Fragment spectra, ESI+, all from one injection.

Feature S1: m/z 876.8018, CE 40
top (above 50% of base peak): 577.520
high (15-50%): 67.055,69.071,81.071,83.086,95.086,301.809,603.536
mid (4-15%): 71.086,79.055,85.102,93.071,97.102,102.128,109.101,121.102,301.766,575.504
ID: [M+NH4]+ of TG 52:2, C55H102O6 (rule-based lipid annotation). Elutes at 12.4 min.
Fragment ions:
- 121.102 = C9H13+
- 109.101 = C8H13+
- 102.128 = C6H16N+
- 97.102 = C7H13+
- 95.086 = C7H11+
- 93.071 = C7H9+
- 85.102 = C6H13+
- 83.086 = C6H11+
- 81.071 = C6H9+
- 79.055 = C6H7+
- 71.086 = C5H11+
- 69.071 = C5H9+
- 67.055 = C5H7+

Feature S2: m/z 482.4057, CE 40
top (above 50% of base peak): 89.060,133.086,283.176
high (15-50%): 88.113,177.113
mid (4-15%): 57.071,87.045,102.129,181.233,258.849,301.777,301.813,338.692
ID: Composition C25H56NO7+; not identified further. (p = 0.98). Elutes at 12.4 min.
Fragment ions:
- 283.176 = C12H27O7+
- 87.045 = C4H7O2+
- 57.071 = C4H9+

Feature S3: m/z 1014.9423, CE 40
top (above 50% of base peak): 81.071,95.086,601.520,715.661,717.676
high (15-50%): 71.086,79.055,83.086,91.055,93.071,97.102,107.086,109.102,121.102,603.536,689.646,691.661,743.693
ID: Lipid: TG 62:3 (C65H120O6, [M+NH4]+). Elutes at 12.1 min.
Fragment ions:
- 121.102 = C9H13+
- 109.102 = C8H13+
- 107.086 = C8H11+
- 97.102 = C7H13+
- 95.086 = C7H11+
- 93.071 = C7H9+
- 91.055 = C7H7+
- 83.086 = C6H11+
- 81.071 = C6H9+
- 79.055 = C6H7+
- 71.086 = C5H11+

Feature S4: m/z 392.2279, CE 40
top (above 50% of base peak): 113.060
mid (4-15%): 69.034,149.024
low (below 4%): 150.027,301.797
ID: C18H34NO8+; most likely C18H30O8 as [M+NH4]+. No structure assigned. (p = 0.98). Elutes at 12.3 min.
Fragment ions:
- 149.024 = C8H5O3+
- 113.060 = C6H9O2+
- 69.034 = C4H5O+
Structure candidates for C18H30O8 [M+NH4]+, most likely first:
- C=C(C)C(=O)OCCOCCOCCOCCOCCOC(=O)C(=C)C (0.53)
- something else (0.47)

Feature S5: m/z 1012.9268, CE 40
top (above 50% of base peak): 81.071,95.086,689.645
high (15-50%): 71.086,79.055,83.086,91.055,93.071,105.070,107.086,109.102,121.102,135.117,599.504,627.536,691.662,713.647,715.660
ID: triacylglycerol; TG 62:4; C65H118O6; [M+NH4]+. Elutes at 12.1 min.
Fragment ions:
- 713.647 = C47H85O4+
- 691.662 = C45H87O4+
- 135.117 = C10H15+
- 121.102 = C9H13+
- 109.102 = C8H13+
- 107.086 = C8H11+
- 105.070 = C8H9+
- 95.086 = C7H11+
- 93.071 = C7H9+
- 91.055 = C7H7+
- 83.086 = C6H11+
- 81.071 = C6H9+
- 79.055 = C6H7+
- 71.086 = C5H11+

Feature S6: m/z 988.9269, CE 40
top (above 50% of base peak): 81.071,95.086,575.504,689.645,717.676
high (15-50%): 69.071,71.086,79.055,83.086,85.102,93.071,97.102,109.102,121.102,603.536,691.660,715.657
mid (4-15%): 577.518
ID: Level 3: TG 60:2 | C63H118O6 | [M+NH4]+. Elutes at 12.1 min.
Fragment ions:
- 121.102 = C9H13+
- 109.102 = C8H13+
- 97.102 = C7H13+
- 95.086 = C7H11+
- 93.071 = C7H9+
- 85.102 = C6H13+
- 83.086 = C6H11+
- 81.071 = C6H9+
- 79.055 = C6H7+
- 71.086 = C5H11+
- 69.071 = C5H9+

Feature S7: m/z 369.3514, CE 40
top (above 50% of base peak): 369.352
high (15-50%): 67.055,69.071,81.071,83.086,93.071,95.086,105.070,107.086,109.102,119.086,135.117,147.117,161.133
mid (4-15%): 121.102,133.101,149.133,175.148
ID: Composition C27H45+; not identified further. (p = 1.00). Elutes at 12.2 min.
Fragment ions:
- 369.352 = precursor
- 175.148 = C13H19+
- 161.133 = C12H17+
- 149.133 = C11H17+
- 147.117 = C11H15+
- 135.117 = C10H15+
- 133.101 = C10H13+
- 121.102 = C9H13+
- 119.086 = C9H11+
- 109.102 = C8H13+
- 107.086 = C8H11+
- 105.070 = C8H9+
- 95.086 = C7H11+
- 93.071 = C7H9+
- 83.086 = C6H11+
- 81.071 = C6H9+
- 69.071 = C5H9+
- 67.055 = C5H7+
Structure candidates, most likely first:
- Cholestan-3-One, CC(C)CCCC(C)C1CCC2C3CCC4CC(=O)CCC4(C)C3CCC12C as [M+H-H2O]+ (0.18)
- 5-beta-cholestan-3-beta,6-beta-diol, CC(C)CCCC(C)C1CCC2C3CC(O)C4CC(O)CCC4(C)C3CCC12C as [M+H-2H2O]+ (0.07)
- 5beta-cholestane-3alpha,7alpha-diol, CC(C)CCCC(C)C1CCC2C3C(O)CC4CC(O)CCC4(C)C3CCC12C as [M+H-2H2O]+ (0.06)
- 5alpha-Hydroxycholesterol, CC(C)CCCC(C)C1CCC2C3CCC4(O)CC(O)CCC4(C)C3CCC12C as [M+H-2H2O]+ (0.06)
- CC(C)CCCC(C)C1CCC2C3CCC4CC(O)CC(O)C4(C)C3CCC12C as [M+H-2H2O]+ (0.05)
- something else (0.58)

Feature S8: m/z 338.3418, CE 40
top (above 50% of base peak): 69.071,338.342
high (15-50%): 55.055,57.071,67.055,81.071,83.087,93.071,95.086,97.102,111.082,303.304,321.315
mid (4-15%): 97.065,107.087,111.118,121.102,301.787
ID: Composition C22H44NO+; not identified further. (p = 1.00). Elutes at 12.4 min.
Fragment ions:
- 338.342 = precursor
- 121.102 = C9H13+
- 111.118 = C8H15+
- 111.082 = C7H11O+
- 107.087 = C8H11+
- 97.102 = C7H13+
- 97.065 = C6H9O+
- 95.086 = C7H11+
- 93.071 = C7H9+
- 83.087 = C6H11+
- 81.071 = C6H9+
- 69.071 = C5H9+
- 67.055 = C5H7+
- 57.071 = C4H9+
- 55.055 = C4H7+

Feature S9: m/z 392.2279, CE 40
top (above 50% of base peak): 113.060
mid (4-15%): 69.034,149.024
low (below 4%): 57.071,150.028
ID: C18H34NO8+; most likely C18H30O8 as [M+NH4]+. No structure assigned. (p = 0.98). Elutes at 12.2 min.
Fragment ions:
- 149.024 = C8H5O3+
- 113.060 = C6H9O2+
- 69.034 = C4H5O+
Structure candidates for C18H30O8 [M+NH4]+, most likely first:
- C=C(C)C(=O)OCCOCCOCCOCCOCCOC(=O)C(=C)C (0.53)
- something else (0.47)

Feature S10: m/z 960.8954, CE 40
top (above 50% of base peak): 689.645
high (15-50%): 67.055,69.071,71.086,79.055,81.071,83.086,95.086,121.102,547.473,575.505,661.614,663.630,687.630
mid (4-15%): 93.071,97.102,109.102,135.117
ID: triacylglycerol; TG 58:2; C61H114O6; [M+NH4]+. Elutes at 12.0 min.
Fragment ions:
- 663.630 = C43H83O4+
- 135.117 = C10H15+
- 121.102 = C9H13+
- 109.102 = C8H13+
- 97.102 = C7H13+
- 95.086 = C7H11+
- 93.071 = C7H9+
- 83.086 = C6H11+
- 81.071 = C6H9+
- 79.055 = C6H7+
- 71.086 = C5H11+
- 69.071 = C5H9+
- 67.055 = C5H7+

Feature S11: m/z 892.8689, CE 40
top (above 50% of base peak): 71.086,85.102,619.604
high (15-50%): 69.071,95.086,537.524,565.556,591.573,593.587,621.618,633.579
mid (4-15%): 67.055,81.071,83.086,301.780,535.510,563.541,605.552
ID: Ion formula probably C57H114NO5+. Elutes at 12.1 min.
Fragment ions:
- 619.604 = C41H79O3+
- 591.573 = C39H75O3+
- 563.541 = C37H71O3+
- 535.510 = C35H67O3+
- 95.086 = C7H11+
- 85.102 = C6H13+
- 83.086 = C6H11+
- 81.071 = C6H9+
- 71.086 = C5H11+
- 69.071 = C5H9+
- 67.055 = C5H7+

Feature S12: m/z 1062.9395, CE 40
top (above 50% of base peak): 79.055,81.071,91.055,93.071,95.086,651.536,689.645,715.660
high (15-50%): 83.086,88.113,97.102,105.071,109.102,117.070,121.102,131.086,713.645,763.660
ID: Composition C69H124NO6+; not identified further. (p = 0.93). Elutes at 11.9 min.
Fragment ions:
- 651.536 = C43H71O4+
- 131.086 = C10H11+
- 121.102 = C9H13+
- 117.070 = C9H9+
- 109.102 = C8H13+
- 105.071 = C8H9+
- 97.102 = C7H13+
- 95.086 = C7H11+
- 93.071 = C7H9+
- 91.055 = C7H7+
- 83.086 = C6H11+
- 81.071 = C6H9+
- 79.055 = C6H7+

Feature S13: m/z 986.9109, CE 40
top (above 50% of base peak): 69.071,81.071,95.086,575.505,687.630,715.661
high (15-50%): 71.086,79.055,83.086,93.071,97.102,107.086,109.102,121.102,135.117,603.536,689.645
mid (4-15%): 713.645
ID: triacylglycerol; TG 60:3; C63H116O6; [M+NH4]+. Elutes at 12.0 min.
Fragment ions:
- 575.505 = C37H67O4+
- 135.117 = C10H15+
- 121.102 = C9H13+
- 109.102 = C8H13+
- 107.086 = C8H11+
- 97.102 = C7H13+
- 95.086 = C7H11+
- 93.071 = C7H9+
- 83.086 = C6H11+
- 81.071 = C6H9+
- 79.055 = C6H7+
- 71.086 = C5H11+
- 69.071 = C5H9+

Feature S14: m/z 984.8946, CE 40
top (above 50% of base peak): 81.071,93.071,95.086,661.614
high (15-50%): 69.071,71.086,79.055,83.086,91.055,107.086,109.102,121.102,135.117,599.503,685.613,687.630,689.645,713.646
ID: [M+NH4]+ of TG 60:4, C63H114O6 (rule-based lipid annotation). Sum composition; the individual chains are not resolved. Elutes at 11.9 min.
Fragment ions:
- 713.646 = C47H85O4+
- 135.117 = C10H15+
- 121.102 = C9H13+
- 109.102 = C8H13+
- 107.086 = C8H11+
- 95.086 = C7H11+
- 93.071 = C7H9+
- 91.055 = C7H7+
- 83.086 = C6H11+
- 81.071 = C6H9+
- 79.055 = C6H7+
- 71.086 = C5H11+
- 69.071 = C5H9+

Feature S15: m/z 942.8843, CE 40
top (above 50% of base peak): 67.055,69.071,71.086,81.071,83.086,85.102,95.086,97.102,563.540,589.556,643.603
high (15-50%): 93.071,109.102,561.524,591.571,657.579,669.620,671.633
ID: Composition C61H116NO5+; not identified further. Another ion of the same compound would help confirm this. (p = 0.97). Elutes at 11.9 min.
Fragment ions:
- 669.620 = C45H81O3+
- 109.102 = C8H13+
- 97.102 = C7H13+
- 95.086 = C7H11+
- 93.071 = C7H9+
- 85.102 = C6H13+
- 83.086 = C6H11+
- 81.071 = C6H9+
- 71.086 = C5H11+
- 69.071 = C5H9+
- 67.055 = C5H7+

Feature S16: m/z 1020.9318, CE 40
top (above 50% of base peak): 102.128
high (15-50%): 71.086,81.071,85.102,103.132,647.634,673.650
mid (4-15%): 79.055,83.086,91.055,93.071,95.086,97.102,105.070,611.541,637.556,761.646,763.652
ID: Composition C67H122NO5+; not identified further. Another ion of the same compound would help confirm this. (p = 0.92). Elutes at 12.0 min.
Fragment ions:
- 611.541 = C41H71O3+
- 105.070 = C8H9+
- 102.128 = C6H16N+
- 97.102 = C7H13+
- 95.086 = C7H11+
- 93.071 = C7H9+
- 91.055 = C7H7+
- 85.102 = C6H13+
- 83.086 = C6H11+
- 81.071 = C6H9+
- 79.055 = C6H7+
- 71.086 = C5H11+

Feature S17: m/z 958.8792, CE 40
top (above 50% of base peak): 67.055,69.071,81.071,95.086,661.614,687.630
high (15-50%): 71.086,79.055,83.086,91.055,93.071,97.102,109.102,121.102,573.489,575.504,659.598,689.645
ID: triacylglycerol; TG 58:3; C61H112O6; [M+NH4]+. Elutes at 11.9 min.
Fragment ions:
- 121.102 = C9H13+
- 109.102 = C8H13+
- 97.102 = C7H13+
- 95.086 = C7H11+
- 93.071 = C7H9+
- 91.055 = C7H7+
- 83.086 = C6H11+
- 81.071 = C6H9+
- 79.055 = C6H7+
- 71.086 = C5H11+
- 69.071 = C5H9+
- 67.055 = C5H7+

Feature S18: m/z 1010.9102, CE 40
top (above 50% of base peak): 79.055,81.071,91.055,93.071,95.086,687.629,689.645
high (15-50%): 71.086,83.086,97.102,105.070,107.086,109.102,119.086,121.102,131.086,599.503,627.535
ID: Level 3: TG 62:5 | C65H116O6 | [M+NH4]+. Elutes at 11.9 min.
Fragment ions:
- 131.086 = C10H11+
- 121.102 = C9H13+
- 119.086 = C9H11+
- 109.102 = C8H13+
- 107.086 = C8H11+
- 105.070 = C8H9+
- 97.102 = C7H13+
- 95.086 = C7H11+
- 93.071 = C7H9+
- 91.055 = C7H7+
- 83.086 = C6H11+
- 81.071 = C6H9+
- 79.055 = C6H7+
- 71.086 = C5H11+

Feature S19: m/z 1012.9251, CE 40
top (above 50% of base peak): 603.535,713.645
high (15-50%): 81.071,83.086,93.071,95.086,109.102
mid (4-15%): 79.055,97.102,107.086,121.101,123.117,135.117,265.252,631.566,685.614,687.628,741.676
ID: Lipid: TG 62:4 (C65H118O6, [M+NH4]+). Elutes at 11.9 min.
Fragment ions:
- 135.117 = C10H15+
- 123.117 = C9H15+
- 121.101 = C9H13+
- 109.102 = C8H13+
- 107.086 = C8H11+
- 97.102 = C7H13+
- 95.086 = C7H11+
- 93.071 = C7H9+
- 83.086 = C6H11+
- 81.071 = C6H9+
- 79.055 = C6H7+

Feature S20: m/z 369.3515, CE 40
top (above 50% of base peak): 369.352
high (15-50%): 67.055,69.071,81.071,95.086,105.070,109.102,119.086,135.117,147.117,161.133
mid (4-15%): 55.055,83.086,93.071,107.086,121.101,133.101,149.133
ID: Composition C27H45+; not identified further. (p = 1.00). Elutes at 12.0 min.
Fragment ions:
- 369.352 = precursor
- 161.133 = C12H17+
- 149.133 = C11H17+
- 147.117 = C11H15+
- 135.117 = C10H15+
- 133.101 = C10H13+
- 121.101 = C9H13+
- 119.086 = C9H11+
- 109.102 = C8H13+
- 107.086 = C8H11+
- 105.070 = C8H9+
- 95.086 = C7H11+
- 93.071 = C7H9+
- 83.086 = C6H11+
- 81.071 = C6H9+
- 69.071 = C5H9+
- 67.055 = C5H7+
- 55.055 = C4H7+
Structure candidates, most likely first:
- Cholestan-3-One, CC(C)CCCC(C)C1CCC2C3CCC4CC(=O)CCC4(C)C3CCC12C as [M+H-H2O]+ (0.18)
- 5-beta-cholestan-3-beta,6-beta-diol, CC(C)CCCC(C)C1CCC2C3CC(O)C4CC(O)CCC4(C)C3CCC12C as [M+H-2H2O]+ (0.07)
- 5beta-cholestane-3alpha,7alpha-diol, CC(C)CCCC(C)C1CCC2C3C(O)CC4CC(O)CCC4(C)C3CCC12C as [M+H-2H2O]+ (0.06)
- 5alpha-Hydroxycholesterol, CC(C)CCCC(C)C1CCC2C3CCC4(O)CC(O)CCC4(C)C3CCC12C as [M+H-2H2O]+ (0.06)
- CC(C)CCCC(C)C1CCC2C3CCC4CC(O)CC(O)C4(C)C3CCC12C as [M+H-2H2O]+ (0.05)
- something else (0.58)

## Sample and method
Species: Homo sapiens
Acquired on: Thermo Q Exactive HF hybrid Orbitrap
Strain: A549
Treatment: mock infection (DMEM only)
Material: A549 cells
Time: 4 days
Data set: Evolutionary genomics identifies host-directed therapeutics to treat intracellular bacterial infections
